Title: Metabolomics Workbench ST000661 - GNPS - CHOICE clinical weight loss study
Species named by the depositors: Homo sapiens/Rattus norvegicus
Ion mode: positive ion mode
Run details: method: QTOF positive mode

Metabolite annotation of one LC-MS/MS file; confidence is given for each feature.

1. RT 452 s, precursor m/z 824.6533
824.649 100 C48H91NO7P+ (precursor)
184.073 20 C5H15NO4P+
683.585 11
575.500 9
682.584 1
577.513 1
806.649 1
789.623 1
765.543 1
681.583 1
Interpretation: Level 3: PC O-40:4 | C48H90NO7P | [M+H]+. Only the total of carbons and double bonds is known.

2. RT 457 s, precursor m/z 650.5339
650.535 100 C39H72NO6+ (precursor)
353.270 61 C21H37O4+
379.285 58 C23H39O4+
573.486 32 C37H65O4+ loss of C2H7NO2
545.457 31 C35H61O4+ loss of C4H11NO2
407.315 30 C25H43O4+
633.505 11
263.238 6 C18H31O+
381.299 3 C23H41O4+
615.499 2
Interpretation: C39H72NO6+; most likely C39H68O6 as [M+NH4]+. No structure assigned. Class: Glycerolipids. Confidence 0.94.

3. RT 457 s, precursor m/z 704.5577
704.561 100 C39H79NO7P+ (precursor)
313.274 33 C19H37O3+
341.305 18 C21H41O3+
392.291 16
563.544 10 C37H71O3+ loss of C2H8NO4P
687.515 7
364.257 6
364.272 5
184.074 3 C5H15NO4P+
294.315 3 C20H40N+
Interpretation: Composition C39H79NO7P+; not identified further. Class: Glycerophospholipids. Confidence 1.00.

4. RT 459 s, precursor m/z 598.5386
563.501 100
339.290 45 C21H39O3+
299.258 43 C18H35O3+
598.542 23 C36H72NO5+ (precursor)
313.276 11 C19H37O3+
325.275 9 C20H37O3+
581.512 8
327.290 7 C20H39O3+
311.259 6 C19H35O3+
561.725 2
Interpretation: diacylglycerol; DG 15:0_18:1; C36H68O5; [M+NH4]+. Double-bond positions are not determined.

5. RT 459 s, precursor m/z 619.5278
619.529 100 C39H71O5+ (precursor)
601.518 71 C39H69O4+ loss of H2O
527.482 15 C36H63O2+ loss of C3H8O3
545.493 10 C36H65O3+ loss of C3H6O2
339.290 10 C21H39O3+
337.274 9 C21H37O3+
509.471 4 C36H61O+ loss of C3H10O4
617.571 2
263.237 2
583.507 1
Interpretation: C39H71O5+; most likely C39H70O5 as [M+H]+. No structure assigned. Confidence 0.97.

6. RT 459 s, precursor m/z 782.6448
641.585 100 C43H77O3+ loss of C3H11NO5
602.587 43 C40H76NO2+ loss of C6H12O6
390.309 37
264.270 29 C18H34N+
391.311 22 C24H41NO3+•
389.305 20 C25H41O3+
509.382 15
393.297 15
620.598 14 C40H78NO3+ loss of C6H10O5
747.612 13 C46H83O7+ loss of H2O + NH3
Interpretation: C46H88NO8+; most likely C46H87NO8 as [M+H]+. No structure assigned. Confidence 0.90.

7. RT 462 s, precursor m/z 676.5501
379.285 100 C23H39O4+
676.549 61 C41H74NO6+ (precursor)
599.502 39 C39H67O4+ loss of C2H7NO2
659.523 26 C41H71O6+ loss of NH3
263.237 8 C18H31O+
381.300 3
245.227 3
641.512 2
261.221 2
377.268 2
Interpretation: Ion formula probably C41H74NO6+.

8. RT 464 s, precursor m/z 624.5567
589.518 100 C38H69O4+ loss of H2O + NH3
327.290 69 C20H39O3+
337.274 62 C21H37O3+
624.555 42 C38H74NO5+ (precursor)
339.290 11 C21H39O3+
325.274 8 C20H37O3+
607.527 8
263.237 5 C18H31O+
245.227 2
345.304 1
Interpretation: Level 3: DG 17:0_18:2 | C38H70O5 | [M+NH4]+.

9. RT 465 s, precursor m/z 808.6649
808.657 100
773.625 17
509.382 12
628.600 11
603.533 10 C39H71O4+
507.368 9 C30H51O6+
535.398 7 C32H55O6+
511.399 7 C30H55O6+
264.268 6 C18H34N+
791.639 5 C48H87O8+ loss of NH3
Interpretation: Fragments are those of a hexosylceramide. Mass fits HexCer 18:1;O2/24:2, C48H89NO8, as [M+H]+. Double-bond positions are not determined.

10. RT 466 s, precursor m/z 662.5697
627.533 100 C41H71O4+ loss of H2O + NH3
645.544 94 C41H73O5+ loss of NH3
337.275 76 C21H37O3+
365.306 76 C23H41O3+
662.571 73 C41H76NO5+ (precursor)
314.278 13
339.289 13 C21H39O3+
363.290 10 C23H39O3+
313.273 9 C19H37O3+
315.280 7
Interpretation: Lipid: DG 18:2_20:2 (C41H72O5, [M+NH4]+). Chain lengths come from the fragments; sn-positions and double-bond positions are open.

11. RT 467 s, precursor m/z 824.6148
683.595 100 C45H79O4+ loss of C2H8NO4P
184.075 31 C5H15NO4P+
575.504 8 C37H67O4+
568.370 6
551.392 4
525.376 4
603.531 3
491.337 3
467.337 3
729.566 3
Interpretation: Composition C47H87NO8P+; not identified further. Class: Glycerophospholipids. Confidence 1.00.

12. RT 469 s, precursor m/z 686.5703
339.289 100 C21H39O3+
686.569 54 C43H76NO5+ (precursor)
669.545 19 C43H73O5+ loss of NH3
387.289 17 C25H39O3+
651.532 12
313.253 10 C22H33O+
295.242 6 C22H31+
271.241 2
229.196 2
265.253 1
Interpretation: Lipid: DG 18:1_22:5 (C43H72O5, [M+NH4]+). Chain lengths come from the fragments; sn-positions and double-bond positions are open.

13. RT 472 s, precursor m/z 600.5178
600.517 100 C35H70NO6+ (precursor)
327.253 69 C19H35O4+
355.285 58 C21H39O4+
495.439 33 C31H59O4+ loss of C4H11NO2
523.473 32 C33H63O4+ loss of C2H7NO2
383.316 26 C23H43O4+
211.206 3 C14H27O+
239.238 3 C16H31O+
299.222 3
411.347 2
Interpretation: Lipid: TG 32:0 (C35H66O6, [M+NH4]+). Sum composition; the individual chains are not resolved.

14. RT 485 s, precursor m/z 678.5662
381.300 100 C23H41O4+
379.285 85 C23H39O4+
601.518 66 C39H69O4+ loss of C2H7NO2
573.487 55 C37H65O4+ loss of C4H11NO2
407.315 55 C25H43O4+
678.566 37 C41H76NO6+ (precursor)
661.539 23 C41H73O6+ loss of NH3
263.237 14 C18H31O+
265.253 6 C18H33O+
245.227 5 C18H29+
Interpretation: Lipid: TG 38:3 (C41H72O6, [M+NH4]+). Only the total of carbons and double bonds is known.

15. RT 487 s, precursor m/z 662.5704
341.306 100 C21H41O3+
627.535 39 C41H71O4+ loss of H2O + NH3
645.544 37 C41H73O5+ loss of NH3
287.238 20 C20H31O+
361.275 17 C23H37O3+
269.227 12 C20H29+
574.491 8
602.519 7 C38H68NO4+ loss of C3H8O
644.533 6
203.182 6
Interpretation: Lipid: DG 18:0_20:4 (C41H72O5, [M+NH4]+). Chain lengths come from the fragments; sn-positions and double-bond positions are open.

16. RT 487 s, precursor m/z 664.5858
629.550 100 C41H73O4+ loss of H2O + NH3
367.322 42 C23H43O3+
337.275 41 C21H37O3+
664.587 41 C41H78NO5+ (precursor)
339.291 30 C21H39O3+
365.306 28 C23H41O3+
647.561 27 C41H75O5+ loss of NH3
263.238 2
555.512 1
291.270 1
Interpretation: Fragments are those of a diacylglycerol. Mass fits DG 38:3, C41H74O5, as [M+NH4]+. Only the total of carbons and double bonds is known.

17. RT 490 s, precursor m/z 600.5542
565.518 100 C36H69O4+ loss of H2O + NH3
327.290 17 C20H39O3+
313.273 15 C19H37O3+
600.558 6 C36H74NO5+ (precursor)
299.258 6 C18H35O3+
341.306 5 C21H41O3+
583.532 4
598.596 2
563.717 1
Interpretation: Ion formula probably C36H74NO5+.

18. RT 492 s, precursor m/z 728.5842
728.581 100 C45H78NO6+ (precursor)
407.316 45 C25H43O4+
623.502 11 C41H67O4+ loss of C4H11NO2
711.555 9 C45H75O6+ loss of NH3
431.316 8 C27H43O4+
287.239 5 C20H31O+
203.180 3 C15H23+
269.227 3 C20H29+
337.276 3 C21H37O3+
523.474 2 C33H63O4+
Interpretation: C45H78NO6+; most likely C45H74O6 as [M+NH4]+. No structure assigned. Confidence 0.92.

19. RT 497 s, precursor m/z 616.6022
616.602 100 C41H78NO2+ (precursor)
262.254 56 C18H32N+
264.269 14 C18H34N+
598.591 13 C41H76NO+ loss of H2O
280.264 8 C18H34NO+
250.254 6 C17H32N+
586.590 3
282.281 2 C18H36NO+
354.373 2
581.539 2
Interpretation: Composition C41H78NO2+; not identified further. Confidence 0.99.

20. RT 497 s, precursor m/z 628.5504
355.285 100 C21H39O4+
523.472 38 C33H63O4+ loss of C4H11NO2
551.503 35 C35H67O4+ loss of C2H7NO2
383.316 32 C23H43O4+
628.550 29 C37H74NO6+ (precursor)
239.237 6 C16H31O+
495.440 5 C31H59O4+ loss of C6H15NO2
411.347 3
354.167 2
211.206 2
Interpretation: triacylglycerol; TG 34:0; C37H70O6; [M+NH4]+. Sum composition; the individual chains are not resolved.

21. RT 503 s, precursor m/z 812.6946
794.685 100 C48H92NO7+ loss of H2O
812.686 56
632.633 50 C42H82NO2+ loss of C6H12O6
264.269 33 C18H34N+
614.622 15 C42H80NO+ loss of C6H14O7
650.643 5
627.534 4
282.280 4
252.269 3
602.622 3
Interpretation: Lipid: HexCer 18:1;O2/24:0 (C48H93NO8, [M+H]+).

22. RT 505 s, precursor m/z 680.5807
381.300 100 C23H41O4+
680.581 54 C41H78NO6+ (precursor)
409.331 40 C25H45O4+
575.503 32 C37H67O4+ loss of C4H11NO2
603.534 30 C39H71O4+ loss of C2H7NO2
547.471 22 C35H63O4+ loss of C6H15NO2
383.316 22 C23H43O4+
491.409 21 C31H55O4+ loss of C10H23NO2
435.346 12 C27H47O4+
519.440 9 C33H59O4+ loss of C8H19NO2
Interpretation: triacylglycerol; TG 38:2; C41H74O6; [M+NH4]+.

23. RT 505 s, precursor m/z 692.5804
692.581 100 C42H78NO6+ (precursor)
587.503 32 C38H67O4+ loss of C4H11NO2
407.314 30
395.316 27 C24H43O4+
675.578 10 C42H77NO5+•
381.295 9
397.333 8 C24H45O4+
657.566 8
405.301 7 C25H41O4+
409.331 7 C25H45O4+
Interpretation: Composition C42H78NO6+; not identified further. Confidence 0.91.

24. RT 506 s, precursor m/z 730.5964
730.596 100 C45H80NO6+ (precursor)
407.315 16 C25H43O4+
625.517 15
713.569 14
433.333 13 C27H45O4+
409.332 9 C25H45O4+
435.347 8 C27H47O4+
381.301 6 C23H41O4+
597.486 6
459.345 5
Interpretation: Level 3: TG 42:5 | C45H76O6 | [M+NH4]+. Only the total of carbons and double bonds is known.

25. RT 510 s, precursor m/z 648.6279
630.617 100 C42H80NO2+ loss of H2O
264.269 53 C18H34N+
262.254 36 C18H32N+
648.627 18 C42H82NO3+ (precursor)
612.607 18 C42H78NO+ loss of 2 H2O
282.280 8 C18H36NO+
280.264 6 C18H34NO+
252.268 5 C17H34N+
600.606 5
250.253 3
Interpretation: ceramide; Cer 42:2;O2; C42H81NO3; [M+H]+.

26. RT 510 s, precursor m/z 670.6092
670.609 100 C42H81NNaO3+ (precursor)
264.270 10 C18H34N+
262.253 5
606.617 3 C40H80NO2+ loss of C2HNaO
565.506 3
411.339 2
370.302 2
282.279 2 C18H36NO+
397.301 1
410.346 1
Interpretation: [M+Na]+ of Cer 42:2;O2, C42H81NO3. This ion alone may not settle the call. Confidence 0.92.

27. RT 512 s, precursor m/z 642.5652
642.566 100 C38H76NO6+ (precursor)
369.300 88 C22H41O4+
537.486 80 C34H65O4+ loss of C4H11NO2
383.315 65 C23H43O4+
355.285 16 C21H39O4+
565.517 10
607.557 9
397.332 7 C24H45O4+
523.470 3
239.236 3
Interpretation: C38H76NO6+; most likely C38H72O6 as [M+NH4]+. No structure assigned. Confidence 0.98.

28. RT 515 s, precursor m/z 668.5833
668.581 100 C40H78NO6+ (precursor)
563.502 58
409.331 45 C25H45O4+
369.300 40 C22H41O4+
381.300 18 C23H41O4+
395.315 18 C24H43O4+
383.315 10 C23H43O4+
397.331 9 C24H45O4+
633.570 9 C40H75NO4+•
591.533 9 C38H71O4+ loss of C2H7NO2
Interpretation: [M+NH4]+ of TG 37:1, C40H74O6 (rule-based lipid annotation). Sum composition; the individual chains are not resolved.

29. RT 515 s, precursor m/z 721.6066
465.358 100 C28H49O5+
575.498 89 C32H67N2O6+ loss of C11H14
407.321 70
383.317 57 C23H43O4+
493.396 46
580.536 39
703.475 29
184.073 26 C9H12O4+•
479.378 20
437.324 19
Interpretation: Composition C43H81N2O6+; not identified further. This ion alone may not settle the call. Confidence 0.93.

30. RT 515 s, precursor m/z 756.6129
756.613 100 C47H82NO6+ (precursor)
435.346 39 C27H47O4+
623.503 12 C41H67O4+ loss of C6H15NO2
459.345 8
739.585 7
523.470 4
287.237 4 C20H31O+
551.498 4
269.228 3 C20H29+
651.536 3 C43H71O4+ loss of C4H11NO2
Interpretation: [M+NH4]+ of TG 44:6, C47H78O6 (rule-based lipid annotation).

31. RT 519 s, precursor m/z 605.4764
605.478 100 C37H65O6+ (precursor)
293.213 25 C18H29O3+
275.203 2 C18H27O2+
603.570 1
587.467 1
239.239 1
71.090 1
Interpretation: Ion formula probably C37H65O6+. Confidence 0.75.

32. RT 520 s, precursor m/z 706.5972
601.519 100 C39H69O4+ loss of C4H11NO2
706.597 93 C43H80NO6+ (precursor)
407.317 91 C25H43O4+
409.332 79 C25H45O4+
433.332 17 C27H45O4+
689.570 16 C43H77O6+ loss of NH3
411.347 12 C25H47O4+
383.317 9 C23H43O4+
573.488 8 C37H65O4+ loss of C6H15NO2
263.238 6 C18H31O+
Interpretation: C43H80NO6+; most likely C43H76O6 as [M+NH4]+. No structure assigned. Confidence 0.98.

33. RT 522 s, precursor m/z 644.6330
644.633 100 C43H82NO2+ (precursor)
262.254 55 C18H32N+
626.621 12
264.269 10 C18H34N+
280.263 8 C18H34NO+
250.254 5 C17H32N+
614.621 3
382.403 2
282.279 1
642.597 1
Interpretation: Composition C43H82NO2+; not identified further. Confidence 0.97.

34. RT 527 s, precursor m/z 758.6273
758.626 100 C47H84NO6+ (precursor)
461.361 19
463.377 16 C29H51O4+
597.485 12
741.599 12
625.517 9
435.345 8
184.074 7
599.501 4
409.332 3 C25H45O4+
Interpretation: Lipid: TG 44:5 (C47H80O6, [M+NH4]+). Only the total of carbons and double bonds is known.

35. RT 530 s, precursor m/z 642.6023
607.564 100
341.306 39 C21H41O3+
369.336 13 C23H45O3+
642.601 12 C39H80NO5+ (precursor)
313.274 11 C19H37O3+
625.588 2
625.562 1
239.239 1
267.268 1
Interpretation: DG 36:0, C39H76O5, [M+NH4]+; diacylglycerol by its class-specific fragments.

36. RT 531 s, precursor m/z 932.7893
932.785 100 C57H106NO8+ (precursor)
615.497 52 C39H67O5+
897.751 40
603.534 36 C39H71O4+
773.627 29 C48H85O7+ loss of C9H21NO
879.739 13
613.482 9
617.512 9
491.373 7 C30H51O5+
601.514 5
Interpretation: Best formula C57H102O8 as [M+NH4]+; not identified further.

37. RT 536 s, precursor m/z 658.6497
658.648 100 C44H84NO2+ (precursor)
264.269 37 C18H34N+
262.253 11 C18H32N+
292.300 11 C20H38N+
640.636 11
290.284 6 C20H36N+
282.280 6 C18H36NO+
252.268 4 C17H34N+
430.374 3
429.370 3
Interpretation: Composition C44H84NO2+; not identified further. Confidence 0.99.

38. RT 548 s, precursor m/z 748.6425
748.641 100 C46H86NO6+ (precursor)
451.376 35
601.519 14 C39H69O4+ loss of C7H17NO2
449.363 14 C28H49O4+
561.488 11 C36H65O4+ loss of C10H21NO2
489.393 10 C31H53O4+
587.505 8 C38H67O4+ loss of C8H19NO2
463.379 8 C29H51O4+
573.484 6
477.395 6 C30H53O4+
Interpretation: Lipid: TG 43:3 (C46H82O6, [M+NH4]+).
